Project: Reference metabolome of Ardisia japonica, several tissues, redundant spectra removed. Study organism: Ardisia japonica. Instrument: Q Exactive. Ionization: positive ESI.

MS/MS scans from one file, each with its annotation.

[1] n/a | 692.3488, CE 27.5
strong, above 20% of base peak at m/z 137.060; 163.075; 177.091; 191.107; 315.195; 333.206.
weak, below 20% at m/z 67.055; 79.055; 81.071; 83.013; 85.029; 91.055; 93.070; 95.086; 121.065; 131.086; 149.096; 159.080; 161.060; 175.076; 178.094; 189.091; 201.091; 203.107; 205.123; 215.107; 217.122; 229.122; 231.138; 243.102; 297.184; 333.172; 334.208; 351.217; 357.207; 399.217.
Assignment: Ion C32H54NO15+, likely [M+NH4]+ of C32H50O15; structure open. Confidence 0.94.
Peaks:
- m/z 351.217 C20H31O5+
- m/z 333.206 C20H29O4+
- m/z 315.195 C20H27O3+
- m/z 297.184 C20H25O2+
- m/z 231.138 C15H19O2+
- m/z 217.122 C14H17O2+
- m/z 215.107 C14H15O2+
- m/z 201.091 C13H13O2+
- m/z 191.107 C12H15O2+
- m/z 177.091 C11H13O2+
- m/z 175.076 C11H11O2+
- m/z 163.075 C10H11O2+
- m/z 161.060 C10H9O2+
- m/z 149.096 C10H13O+
- m/z 137.060 C8H9O2+
- m/z 85.029 C4H5O2+
- m/z 83.013 C4H3O2+

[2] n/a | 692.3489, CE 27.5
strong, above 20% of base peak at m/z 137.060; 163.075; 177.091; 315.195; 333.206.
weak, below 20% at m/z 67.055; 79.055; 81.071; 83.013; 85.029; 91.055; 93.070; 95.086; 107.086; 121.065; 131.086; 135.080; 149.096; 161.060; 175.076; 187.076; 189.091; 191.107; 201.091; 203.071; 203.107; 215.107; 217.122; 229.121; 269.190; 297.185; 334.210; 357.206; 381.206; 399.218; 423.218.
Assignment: Ion C32H54NO15+, likely [M+NH4]+ of C32H50O15; structure open. Confidence 0.94.
Peaks:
- m/z 357.206 C22H29O4+
- m/z 333.206 C20H29O4+
- m/z 315.195 C20H27O3+
- m/z 297.185 C20H25O2+
- m/z 217.122 C14H17O2+
- m/z 215.107 C14H15O2+
- m/z 203.107 C13H15O2+
- m/z 201.091 C13H13O2+
- m/z 191.107 C12H15O2+
- m/z 187.076 C12H11O2+
- m/z 177.091 C11H13O2+
- m/z 175.076 C11H11O2+
- m/z 163.075 C10H11O2+
- m/z 161.060 C10H9O2+
- m/z 149.096 C10H13O+
- m/z 137.060 C8H9O2+
- m/z 95.086 C7H11+
- m/z 93.070 C7H9+
- m/z 85.029 C4H5O2+
- m/z 81.071 C6H9+
- m/z 79.055 C6H7+
- m/z 67.055 C5H7+

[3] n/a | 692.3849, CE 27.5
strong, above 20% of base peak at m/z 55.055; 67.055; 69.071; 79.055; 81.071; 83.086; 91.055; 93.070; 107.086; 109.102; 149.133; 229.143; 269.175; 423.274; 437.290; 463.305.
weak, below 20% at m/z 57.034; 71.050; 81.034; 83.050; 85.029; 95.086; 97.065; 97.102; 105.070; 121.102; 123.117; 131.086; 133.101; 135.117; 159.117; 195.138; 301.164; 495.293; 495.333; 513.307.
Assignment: Ion C33H58NO14+, likely [M+NH4]+ of C33H54O14; structure open. Confidence 0.94.
Peaks:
- m/z 513.307 C27H45O9+
- m/z 495.333 C28H47O7+
- m/z 463.305 C27H43O6+
- m/z 437.290 C25H41O6+
- m/z 423.274 C24H39O6+
- m/z 301.164 C15H25O6+
- m/z 269.175 C15H25O4+
- m/z 229.143 C12H21O4+
- m/z 195.138 C12H19O2+
- m/z 159.117 C12H15+
- m/z 149.133 C11H17+
- m/z 135.117 C10H15+
- m/z 133.101 C10H13+
- m/z 131.086 C10H11+
- m/z 123.117 C9H15+
- m/z 121.102 C9H13+
- m/z 109.102 C8H13+
- m/z 107.086 C8H11+
- m/z 105.070 C8H9+
- m/z 97.102 C7H13+
- m/z 97.065 C6H9O+
- m/z 95.086 C7H11+
- m/z 93.070 C7H9+
- m/z 91.055 C7H7+
- m/z 85.029 C4H5O2+
- m/z 83.086 C6H11+
- m/z 83.050 C5H7O+
- m/z 81.071 C6H9+
- m/z 81.034 C5H5O+
- m/z 79.055 C6H7+
- m/z 71.050 C4H7O+
- m/z 69.071 C5H9+
- m/z 67.055 C5H7+
- m/z 57.034 C3H5O+
- m/z 55.055 C4H7+

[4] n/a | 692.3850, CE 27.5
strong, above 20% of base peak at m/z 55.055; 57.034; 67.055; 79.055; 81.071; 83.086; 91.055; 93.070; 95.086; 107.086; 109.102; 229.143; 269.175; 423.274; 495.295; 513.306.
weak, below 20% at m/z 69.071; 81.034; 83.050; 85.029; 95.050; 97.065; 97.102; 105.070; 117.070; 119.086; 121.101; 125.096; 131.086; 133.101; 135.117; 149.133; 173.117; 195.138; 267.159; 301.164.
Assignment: Ion C33H58NO14+, likely [M+NH4]+ of C33H54O14; structure open. Confidence 0.95.
Peaks:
- m/z 513.306 C27H45O9+
- m/z 495.295 C27H43O8+
- m/z 423.274 C24H39O6+
- m/z 301.164 C15H25O6+
- m/z 269.175 C15H25O4+
- m/z 267.159 C15H23O4+
- m/z 229.143 C12H21O4+
- m/z 195.138 C12H19O2+
- m/z 173.117 C9H17O3+
- m/z 149.133 C11H17+
- m/z 135.117 C10H15+
- m/z 133.101 C10H13+
- m/z 131.086 C10H11+
- m/z 125.096 C8H13O+
- m/z 121.101 C9H13+
- m/z 119.086 C9H11+
- m/z 117.070 C9H9+
- m/z 109.102 C8H13+
- m/z 107.086 C8H11+
- m/z 105.070 C8H9+
- m/z 97.102 C7H13+
- m/z 97.065 C6H9O+
- m/z 95.086 C7H11+
- m/z 95.050 C6H7O+
- m/z 93.070 C7H9+
- m/z 91.055 C7H7+
- m/z 85.029 C4H5O2+
- m/z 83.086 C6H11+
- m/z 83.050 C5H7O+
- m/z 81.071 C6H9+
- m/z 81.034 C5H5O+
- m/z 79.055 C6H7+
- m/z 69.071 C5H9+
- m/z 67.055 C5H7+
- m/z 57.034 C3H5O+
- m/z 55.055 C4H7+

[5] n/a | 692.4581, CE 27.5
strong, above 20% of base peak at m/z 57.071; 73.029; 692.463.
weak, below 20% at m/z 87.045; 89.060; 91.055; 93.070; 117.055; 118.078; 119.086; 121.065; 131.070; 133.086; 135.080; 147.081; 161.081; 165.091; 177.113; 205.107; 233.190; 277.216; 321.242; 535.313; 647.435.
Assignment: Ion C35H66NO12+, likely [M+NH4]+ of C35H62O12; structure open. Class: Benzene and substituted derivatives. Confidence 0.91.
Peaks:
- m/z 692.463 C35H66NO12+ (precursor)
- m/z 321.242 C20H33O3+
- m/z 277.216 C18H29O2+
- m/z 233.190 C16H25O+
- m/z 205.107 C9H17O5+
- m/z 177.113 C8H17O4+
- m/z 147.081 C10H11O+
- m/z 133.086 C6H13O3+
- m/z 121.065 C8H9O+
- m/z 91.055 C7H7+
- m/z 89.060 C4H9O2+
- m/z 87.045 C4H7O2+
- m/z 73.029 C3H5O2+
- m/z 57.071 C4H9+
Structure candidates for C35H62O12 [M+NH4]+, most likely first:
- CC(C)(C)CC(C)(C)c1ccc(OCCOCCOCCOCCOCCOCCOCCOCCOCCOCCOC=O)cc1 (in silico): 15%
- other: 85%

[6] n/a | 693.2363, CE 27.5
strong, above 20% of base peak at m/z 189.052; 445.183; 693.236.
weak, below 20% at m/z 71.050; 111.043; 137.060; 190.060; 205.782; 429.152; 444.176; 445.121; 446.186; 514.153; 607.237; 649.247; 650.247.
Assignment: Ion C31H42NaO16+, likely [M+Na]+ of C31H42O16; structure open. Class: Lignan glycosides. Confidence 0.99.
Peaks:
- m/z 693.236 C31H42NaO16+ (precursor)
- m/z 649.247 C30H42NaO14+ loss of CO2
- m/z 607.237 C28H40NaO13+ loss of C3H2O3
- m/z 445.183 C22H30NaO8+
- m/z 444.176 C22H29NaO8+•
- m/z 429.152 C21H26NaO8+
- m/z 190.060 C9H11NaO3+•
- m/z 189.052 C9H10NaO3+
Structure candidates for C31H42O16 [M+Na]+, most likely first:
- COc1cc(CC(CO)C(CO)Cc2cc(OC)c(OC3OC(COC(=O)CC(=O)O)C(O)C(O)C3O)c(OC)c2)cc(OC)c1O (in silico): 12%
- other: 88%

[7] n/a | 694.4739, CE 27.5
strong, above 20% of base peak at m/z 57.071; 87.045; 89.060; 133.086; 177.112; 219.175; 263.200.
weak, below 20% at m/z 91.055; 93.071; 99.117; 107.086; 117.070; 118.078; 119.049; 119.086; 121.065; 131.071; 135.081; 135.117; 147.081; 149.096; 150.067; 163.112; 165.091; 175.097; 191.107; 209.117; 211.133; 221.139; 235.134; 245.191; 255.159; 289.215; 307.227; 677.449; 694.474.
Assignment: Ion C35H68NO12+, likely [M+NH4]+ of C35H64O12; structure open. Confidence 0.96.
Peaks:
- m/z 694.474 C35H68NO12+ (precursor)
- m/z 677.449 C35H65O12+ loss of NH3
- m/z 307.227 C19H31O3+
- m/z 263.200 C17H27O2+
- m/z 245.191 C17H25O+
- m/z 221.139 C10H21O5+
- m/z 219.175 C15H23O+
- m/z 211.133 C12H19O3+
- m/z 191.107 C12H15O2+
- m/z 177.112 C8H17O4+
- m/z 175.097 C8H15O4+
- m/z 165.091 C10H13O2+
- m/z 163.112 C11H15O+
- m/z 149.096 C10H13O+
- m/z 147.081 C10H11O+
- m/z 135.081 C9H11O+
- m/z 133.086 C6H13O3+
- m/z 131.071 C6H11O3+
- m/z 121.065 C8H9O+
- m/z 93.071 C7H9+
- m/z 91.055 C7H7+
- m/z 89.060 C4H9O2+
- m/z 87.045 C4H7O2+
- m/z 57.071 C4H9+

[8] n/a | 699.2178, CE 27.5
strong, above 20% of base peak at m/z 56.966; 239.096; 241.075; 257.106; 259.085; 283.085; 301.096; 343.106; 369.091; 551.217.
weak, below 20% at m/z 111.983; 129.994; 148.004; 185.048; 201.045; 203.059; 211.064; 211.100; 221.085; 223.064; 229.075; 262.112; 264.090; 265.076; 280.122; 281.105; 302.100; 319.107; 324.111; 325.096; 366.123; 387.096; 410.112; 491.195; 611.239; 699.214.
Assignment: No annotation.

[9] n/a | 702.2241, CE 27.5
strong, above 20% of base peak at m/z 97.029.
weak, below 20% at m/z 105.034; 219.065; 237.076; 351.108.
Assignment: Ion C30H40NO18+, likely [M+NH4]+ of C30H36O18; structure open. Confidence 0.74.
Peaks:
- m/z 237.076 C12H13O5+
- m/z 219.065 C12H11O4+
- m/z 105.034 C7H5O+
- m/z 97.029 C5H5O2+

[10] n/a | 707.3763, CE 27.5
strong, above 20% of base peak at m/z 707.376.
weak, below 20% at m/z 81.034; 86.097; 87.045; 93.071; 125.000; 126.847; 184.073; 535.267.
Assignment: Not annotated.

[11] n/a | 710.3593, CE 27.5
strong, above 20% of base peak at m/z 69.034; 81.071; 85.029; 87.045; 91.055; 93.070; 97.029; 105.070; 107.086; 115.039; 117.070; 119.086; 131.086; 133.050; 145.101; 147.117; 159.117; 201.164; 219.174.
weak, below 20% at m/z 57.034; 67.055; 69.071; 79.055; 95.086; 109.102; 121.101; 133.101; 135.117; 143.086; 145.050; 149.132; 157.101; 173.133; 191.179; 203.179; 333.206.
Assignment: Ion C32H56NO16+, likely [M+NH4]+ of C32H52O16; structure open. Class: Prenol lipids. Confidence 0.98.
Peaks:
- m/z 333.206 C20H29O4+
- m/z 219.174 C15H23O+
- m/z 203.179 C15H23+
- m/z 201.164 C15H21+
- m/z 191.179 C14H23+
- m/z 173.133 C13H17+
- m/z 159.117 C12H15+
- m/z 157.101 C12H13+
- m/z 149.132 C11H17+
- m/z 147.117 C11H15+
- m/z 145.101 C11H13+
- m/z 145.050 C6H9O4+
- m/z 143.086 C11H11+
- m/z 135.117 C10H15+
- m/z 133.101 C10H13+
- m/z 133.050 C5H9O4+
- m/z 131.086 C10H11+
- m/z 121.101 C9H13+
- m/z 119.086 C9H11+
- m/z 117.070 C9H9+
- m/z 115.039 C5H7O3+
- m/z 109.102 C8H13+
- m/z 107.086 C8H11+
- m/z 105.070 C8H9+
- m/z 97.029 C5H5O2+
- m/z 95.086 C7H11+
- m/z 93.070 C7H9+
- m/z 91.055 C7H7+
- m/z 87.045 C4H7O2+
- m/z 85.029 C4H5O2+
- m/z 81.071 C6H9+
- m/z 79.055 C6H7+
- m/z 69.071 C5H9+
- m/z 69.034 C4H5O+
- m/z 67.055 C5H7+
- m/z 57.034 C3H5O+
Structure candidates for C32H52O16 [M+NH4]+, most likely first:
- C=C(COC1OC(CO)C(O)C(O)C1O)C1CCC2(C)CC(OC3OC(COC4OCC(O)(CO)C4O)C(O)C(O)C3O)CC(=C)C2C1 (in silico): 13%
- other: 87%

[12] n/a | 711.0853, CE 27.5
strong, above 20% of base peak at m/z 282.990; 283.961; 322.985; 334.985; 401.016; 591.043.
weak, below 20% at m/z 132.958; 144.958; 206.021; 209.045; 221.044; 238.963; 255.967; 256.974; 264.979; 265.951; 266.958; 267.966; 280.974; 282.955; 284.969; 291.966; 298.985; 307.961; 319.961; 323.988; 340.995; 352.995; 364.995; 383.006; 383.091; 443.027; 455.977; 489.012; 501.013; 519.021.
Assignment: Unknown.

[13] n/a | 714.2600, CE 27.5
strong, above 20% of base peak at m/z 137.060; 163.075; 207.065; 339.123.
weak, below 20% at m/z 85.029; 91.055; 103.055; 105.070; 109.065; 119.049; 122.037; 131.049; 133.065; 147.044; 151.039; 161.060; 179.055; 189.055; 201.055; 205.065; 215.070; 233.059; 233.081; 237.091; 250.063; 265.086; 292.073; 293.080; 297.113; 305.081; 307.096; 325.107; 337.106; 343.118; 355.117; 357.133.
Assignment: Ion C32H44NO17+, likely [M+NH4]+ of C32H40O17; structure open. Confidence 0.99.
Peaks:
- m/z 357.133 C20H21O6+
- m/z 355.117 C20H19O6+
- m/z 343.118 C19H19O6+
- m/z 339.123 C20H19O5+
- m/z 337.106 C20H17O5+
- m/z 325.107 C19H17O5+
- m/z 307.096 C19H15O4+
- m/z 293.080 C18H13O4+
- m/z 265.086 C17H13O3+
- m/z 233.081 C13H13O4+
- m/z 215.070 C13H11O3+
- m/z 207.065 C11H11O4+
- m/z 201.055 C12H9O3+
- m/z 189.055 C11H9O3+
- m/z 163.075 C10H11O2+
- m/z 161.060 C10H9O2+
- m/z 151.039 C8H7O3+
- m/z 137.060 C8H9O2+
- m/z 131.049 C9H7O+
- m/z 105.070 C8H9+
- m/z 103.055 C8H7+
- m/z 85.029 C4H5O2+

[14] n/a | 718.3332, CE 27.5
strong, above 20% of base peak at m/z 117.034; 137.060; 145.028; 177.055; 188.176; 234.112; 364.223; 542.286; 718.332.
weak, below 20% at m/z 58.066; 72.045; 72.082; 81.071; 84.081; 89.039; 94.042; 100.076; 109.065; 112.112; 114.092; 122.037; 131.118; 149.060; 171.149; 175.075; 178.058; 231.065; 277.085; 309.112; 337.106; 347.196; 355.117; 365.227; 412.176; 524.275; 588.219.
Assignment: Ion C39H48N3O10+, likely [M+H]+ of C39H47N3O10; structure open. Confidence 0.98.
Peaks:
- m/z 718.332 C39H48N3O10+ (precursor)
- m/z 542.286 C29H40N3O7+
- m/z 524.275 C29H38N3O6+
- m/z 412.176 C23H26NO6+
- m/z 364.223 C19H30N3O4+
- m/z 347.196 C19H27N2O4+
- m/z 277.085 C18H13O3+
- m/z 234.112 C13H16NO3+
- m/z 231.065 C13H11O4+
- m/z 188.176 C9H22N3O+
- m/z 177.055 C10H9O3+
- m/z 171.149 C9H19N2O+
- m/z 149.060 C9H9O2+
- m/z 145.028 C9H5O2+
- m/z 137.060 C8H9O2+
- m/z 117.034 C8H5O+
- m/z 114.092 C6H12NO+
- m/z 112.112 C7H14N+
- m/z 109.065 C7H9O+
- m/z 89.039 C7H5+
- m/z 84.081 C5H10N+
- m/z 72.082 C4H10N+
- m/z 58.066 C3H8N+

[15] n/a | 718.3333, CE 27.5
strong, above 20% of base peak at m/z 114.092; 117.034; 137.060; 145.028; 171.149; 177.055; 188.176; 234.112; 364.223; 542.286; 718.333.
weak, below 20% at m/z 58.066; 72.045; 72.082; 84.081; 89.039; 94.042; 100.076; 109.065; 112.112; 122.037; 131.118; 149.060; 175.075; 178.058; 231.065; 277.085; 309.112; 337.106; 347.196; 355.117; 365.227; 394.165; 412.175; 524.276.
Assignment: Ion C39H48N3O10+, likely [M+H]+ of C39H47N3O10; structure open. Confidence 0.98.
Peaks:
- m/z 718.333 C39H48N3O10+ (precursor)
- m/z 542.286 C29H40N3O7+
- m/z 524.276 C29H38N3O6+
- m/z 412.175 C23H26NO6+
- m/z 364.223 C19H30N3O4+
- m/z 347.196 C19H27N2O4+
- m/z 277.085 C18H13O3+
- m/z 234.112 C13H16NO3+
- m/z 231.065 C13H11O4+
- m/z 188.176 C9H22N3O+
- m/z 177.055 C10H9O3+
- m/z 171.149 C9H19N2O+
- m/z 149.060 C9H9O2+
- m/z 145.028 C9H5O2+
- m/z 137.060 C8H9O2+
- m/z 117.034 C8H5O+
- m/z 114.092 C6H12NO+
- m/z 112.112 C7H14N+
- m/z 109.065 C7H9O+
- m/z 89.039 C7H5+
- m/z 72.082 C4H10N+
- m/z 58.066 C3H8N+

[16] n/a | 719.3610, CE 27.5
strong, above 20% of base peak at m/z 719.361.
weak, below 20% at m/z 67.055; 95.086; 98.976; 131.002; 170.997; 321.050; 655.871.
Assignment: Not annotated.

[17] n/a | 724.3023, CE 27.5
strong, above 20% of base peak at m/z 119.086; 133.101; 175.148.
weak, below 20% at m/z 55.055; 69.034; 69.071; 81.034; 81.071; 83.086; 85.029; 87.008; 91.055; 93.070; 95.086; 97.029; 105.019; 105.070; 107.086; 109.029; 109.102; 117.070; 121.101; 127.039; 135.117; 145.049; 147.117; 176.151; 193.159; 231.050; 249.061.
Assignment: Level 4: C31H46O18 | [M+NH4]+.
Peaks:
- m/z 193.159 C13H21O+
- m/z 175.148 C13H19+
- m/z 147.117 C11H15+
- m/z 135.117 C10H15+
- m/z 133.101 C10H13+
- m/z 127.039 C6H7O3+
- m/z 121.101 C9H13+
- m/z 119.086 C9H11+
- m/z 107.086 C8H11+
- m/z 105.070 C8H9+
- m/z 105.019 C3H5O4+
- m/z 95.086 C7H11+
- m/z 91.055 C7H7+
- m/z 85.029 C4H5O2+
- m/z 81.071 C6H9+
- m/z 69.071 C5H9+
- m/z 55.055 C4H7+

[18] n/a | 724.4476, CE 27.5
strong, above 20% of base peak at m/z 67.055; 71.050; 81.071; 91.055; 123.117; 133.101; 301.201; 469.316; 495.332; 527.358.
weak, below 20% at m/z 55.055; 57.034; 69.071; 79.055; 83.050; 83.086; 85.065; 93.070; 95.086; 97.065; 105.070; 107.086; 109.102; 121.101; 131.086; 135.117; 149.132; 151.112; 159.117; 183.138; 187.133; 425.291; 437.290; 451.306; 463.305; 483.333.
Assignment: Ion C35H66NO14+, likely [M+NH4]+ of C35H62O14; structure open. Confidence 0.94.
Peaks:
- m/z 527.358 C29H51O8+
- m/z 483.333 C27H47O7+
- m/z 469.316 C26H45O7+
- m/z 425.291 C24H41O6+
- m/z 301.201 C16H29O5+
- m/z 187.133 C10H19O3+
- m/z 183.138 C11H19O2+
- m/z 159.117 C12H15+
- m/z 151.112 C10H15O+
- m/z 149.132 C11H17+
- m/z 135.117 C10H15+
- m/z 133.101 C10H13+
- m/z 131.086 C10H11+
- m/z 123.117 C9H15+
- m/z 121.101 C9H13+
- m/z 109.102 C8H13+
- m/z 107.086 C8H11+
- m/z 105.070 C8H9+
- m/z 97.065 C6H9O+
- m/z 95.086 C7H11+
- m/z 93.070 C7H9+
- m/z 91.055 C7H7+
- m/z 85.065 C5H9O+
- m/z 83.086 C6H11+
- m/z 83.050 C5H7O+
- m/z 81.071 C6H9+
- m/z 79.055 C6H7+
- m/z 71.050 C4H7O+
- m/z 69.071 C5H9+
- m/z 67.055 C5H7+
- m/z 57.034 C3H5O+
- m/z 55.055 C4H7+
